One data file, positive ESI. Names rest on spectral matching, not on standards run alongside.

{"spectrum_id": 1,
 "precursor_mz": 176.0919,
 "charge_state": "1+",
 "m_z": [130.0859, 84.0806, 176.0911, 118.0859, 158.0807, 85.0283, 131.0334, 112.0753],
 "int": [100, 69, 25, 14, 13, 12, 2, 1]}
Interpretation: Likely formula C7H13NO4 ([M+H]+, ion C7H14NO4+). Likely class: Carboxylic acids and derivatives. (p = 0.98). tR 6.5 min.
Possible structures for C7H13NO4 [M+H]+ (probability): 2-(dimethylamino)pentanedioic acid, CN(C)C(CCC(=O)O)C(=O)O 10%; 2-(ethylamino)pentanedioic acid, CCNC(CCC(=O)O)C(=O)O 3%; not listed 87%
Fragment ions: 84.0806 = C5H10N+ (loss of C2H4O4); 85.0283 = C4H5O2+ (loss of C3H9NO2); 118.0859 = C5H12NO2+ (loss of C2H2O2); 130.0859 = C6H12NO2+ (loss of CH2O2); 158.0807 = C7H12NO3+ (loss of H2O); 176.0911 = precursor

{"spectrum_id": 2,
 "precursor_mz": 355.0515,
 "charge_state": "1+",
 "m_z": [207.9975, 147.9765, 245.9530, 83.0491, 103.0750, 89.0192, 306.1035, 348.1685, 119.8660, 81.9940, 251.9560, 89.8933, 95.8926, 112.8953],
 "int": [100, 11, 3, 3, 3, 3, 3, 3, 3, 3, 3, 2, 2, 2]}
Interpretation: Likely formula C15H15ClN2O4S ([M+H]+, ion C15H16ClN2O4S+). (p = 0.94). tR 3.2 min.
Fragment ions: 207.9975 = C10H7ClNS+

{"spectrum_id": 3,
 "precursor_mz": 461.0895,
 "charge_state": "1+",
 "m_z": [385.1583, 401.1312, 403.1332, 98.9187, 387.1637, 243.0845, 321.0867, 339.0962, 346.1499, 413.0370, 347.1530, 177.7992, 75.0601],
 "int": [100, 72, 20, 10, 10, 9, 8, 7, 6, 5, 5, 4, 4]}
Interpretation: Not annotated. tR 2.0 min.

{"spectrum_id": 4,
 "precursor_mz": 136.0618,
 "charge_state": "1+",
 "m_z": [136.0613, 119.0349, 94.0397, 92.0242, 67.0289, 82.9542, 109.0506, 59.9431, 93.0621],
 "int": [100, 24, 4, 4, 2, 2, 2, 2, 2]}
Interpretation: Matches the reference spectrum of Adenine. Formula C5H5N5, ion [M+H]+, structure Nc1ncnc2[nH]cnc12. Belongs to Organoheterocyclic compounds > Imidazopyrimidines. tR 3.4 min.
Fragment ions: 67.0289 = C3H3N2+ (loss of C2H3N3); 92.0242 = C4H2N3+ (loss of CH4N2); 94.0397 = C4H4N3+ (loss of CH2N2); 109.0506 = C4H5N4+ (loss of HCN); 119.0349 = C5H3N4+ (loss of NH3); 136.0613 = precursor

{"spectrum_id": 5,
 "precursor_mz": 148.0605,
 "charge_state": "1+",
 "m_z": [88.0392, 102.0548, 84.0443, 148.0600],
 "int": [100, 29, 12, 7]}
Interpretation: Likely formula C5H9NO4 ([M+H]+, ion C5H10NO4+). Likely class: Carboxylic acids and derivatives. (p = 0.97). tR 3.1 min.
Possible structures for C5H9NO4 [M+H]+ (probability): glutamic acid, NC(CCC(=O)O)C(=O)O 50%; CC(N)(CC(=O)O)C(=O)O 8%; 3-Aminopentanedioic acid, NC(CC(=O)O)CC(=O)O 7%; N-methyl-d-aspartic acid, CNC(CC(=O)O)C(=O)O 3%; not listed 32%
Fragment ions: 84.0443 = C4H6NO+ (loss of CH2O2 + H2O); 88.0392 = C3H6NO2+ (loss of C2H4O2); 102.0548 = C4H8NO2+ (loss of CH2O2); 148.0600 = precursor

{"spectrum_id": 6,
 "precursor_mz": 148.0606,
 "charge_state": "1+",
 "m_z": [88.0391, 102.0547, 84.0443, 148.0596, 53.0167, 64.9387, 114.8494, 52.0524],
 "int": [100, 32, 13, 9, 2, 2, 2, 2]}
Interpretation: Likely formula C5H9NO4 ([M+H]+, ion C5H10NO4+). Likely class: Carboxylic acids and derivatives. (p = 0.96). tR 4.4 min.
Possible structures for C5H9NO4 [M+H]+ (probability): glutamic acid, NC(CCC(=O)O)C(=O)O 49%; CC(N)(CC(=O)O)C(=O)O 8%; 3-Aminopentanedioic acid, NC(CC(=O)O)CC(=O)O 7%; N-methyl-d-aspartic acid, CNC(CC(=O)O)C(=O)O 3%; not listed 33%
Fragment ions: 84.0443 = C4H6NO+ (loss of CH2O2 + H2O); 88.0391 = C3H6NO2+ (loss of C2H4O2); 102.0547 = C4H8NO2+ (loss of CH2O2); 148.0596 = precursor

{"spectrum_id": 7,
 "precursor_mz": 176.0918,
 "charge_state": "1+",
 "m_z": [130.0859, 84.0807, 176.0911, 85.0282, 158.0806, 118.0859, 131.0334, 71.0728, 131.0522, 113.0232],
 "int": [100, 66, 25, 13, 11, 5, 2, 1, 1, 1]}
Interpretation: Likely formula C7H13NO4 ([M+H]+, ion C7H14NO4+). Likely class: Carboxylic acids and derivatives. (p = 0.98). tR 4.7 min.
Possible structures for C7H13NO4 [M+H]+ (probability): 2-(dimethylamino)pentanedioic acid, CN(C)C(CCC(=O)O)C(=O)O 17%; 2-(ethylamino)pentanedioic acid, CCNC(CCC(=O)O)C(=O)O 3%; not listed 80%
Fragment ions: 84.0807 = C5H10N+ (loss of C2H4O4); 85.0282 = C4H5O2+ (loss of C3H9NO2); 118.0859 = C5H12NO2+ (loss of C2H2O2); 130.0859 = C6H12NO2+ (loss of CH2O2); 158.0806 = C7H12NO3+ (loss of H2O); 176.0911 = precursor

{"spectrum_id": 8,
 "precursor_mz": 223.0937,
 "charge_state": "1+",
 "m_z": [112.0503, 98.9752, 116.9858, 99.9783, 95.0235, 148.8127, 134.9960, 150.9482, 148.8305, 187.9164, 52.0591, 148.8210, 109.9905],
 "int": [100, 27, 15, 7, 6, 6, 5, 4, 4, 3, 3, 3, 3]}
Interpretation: Composition C8H11N6O2+; not identified further. Likely class: Diazines. (p = 0.98). tR 2.8 min.
Fragment ions: 95.0235 = C4H3N2O+; 112.0503 = C4H6N3O+

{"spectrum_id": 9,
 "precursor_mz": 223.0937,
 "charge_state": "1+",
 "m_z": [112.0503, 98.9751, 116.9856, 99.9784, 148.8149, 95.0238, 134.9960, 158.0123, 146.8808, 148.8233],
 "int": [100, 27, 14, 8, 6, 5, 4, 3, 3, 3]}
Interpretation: Composition C8H11N6O2+; not identified further. Likely class: Diazines. (p = 0.98). tR 3.4 min.
Fragment ions: 95.0238 = C4H3N2O+; 112.0503 = C4H6N3O+

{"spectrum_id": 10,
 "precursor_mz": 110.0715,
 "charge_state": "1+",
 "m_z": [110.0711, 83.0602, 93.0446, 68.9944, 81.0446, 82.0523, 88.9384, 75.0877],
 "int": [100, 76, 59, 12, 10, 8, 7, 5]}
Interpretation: Composition C5H8N3+; not identified further. May be an in-source fragment. (p = 1.00). tR 6.6 min.
Fragment ions: 81.0446 = C4H5N2+ (loss of CH3N); 83.0602 = C4H7N2+ (loss of HCN); 93.0446 = C5H5N2+ (loss of NH3); 110.0711 = precursor

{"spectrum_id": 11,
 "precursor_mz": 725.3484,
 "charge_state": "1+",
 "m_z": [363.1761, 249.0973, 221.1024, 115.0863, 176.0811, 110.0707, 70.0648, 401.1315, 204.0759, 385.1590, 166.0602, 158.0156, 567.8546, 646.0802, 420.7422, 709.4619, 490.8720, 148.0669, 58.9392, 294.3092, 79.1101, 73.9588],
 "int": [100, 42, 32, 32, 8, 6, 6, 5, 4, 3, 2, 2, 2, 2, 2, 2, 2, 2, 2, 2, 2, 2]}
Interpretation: Composition C32H45N12O8+; not identified further. Likely class: Polypeptides. (p = 1.00). tR 2.2 min.
Fragment ions: 70.0648 = C4H8N+; 110.0707 = C5H8N3+; 115.0863 = C5H11N2O+; 176.0811 = C9H10N3O+

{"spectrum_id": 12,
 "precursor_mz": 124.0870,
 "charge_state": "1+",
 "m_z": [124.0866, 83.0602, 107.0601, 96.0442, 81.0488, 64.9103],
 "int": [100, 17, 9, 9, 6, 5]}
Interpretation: Composition C6H10N3+; not identified further. (p = 1.00). tR 2.6 min.
Fragment ions: 83.0602 = C4H7N2+ (loss of C2H3N); 107.0601 = C6H7N2+ (loss of NH3); 124.0866 = precursor

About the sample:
MS platform: Thermo Fusion
Sample metadata: method: positive ion mode; material: metabolite standards; run type: standard
Data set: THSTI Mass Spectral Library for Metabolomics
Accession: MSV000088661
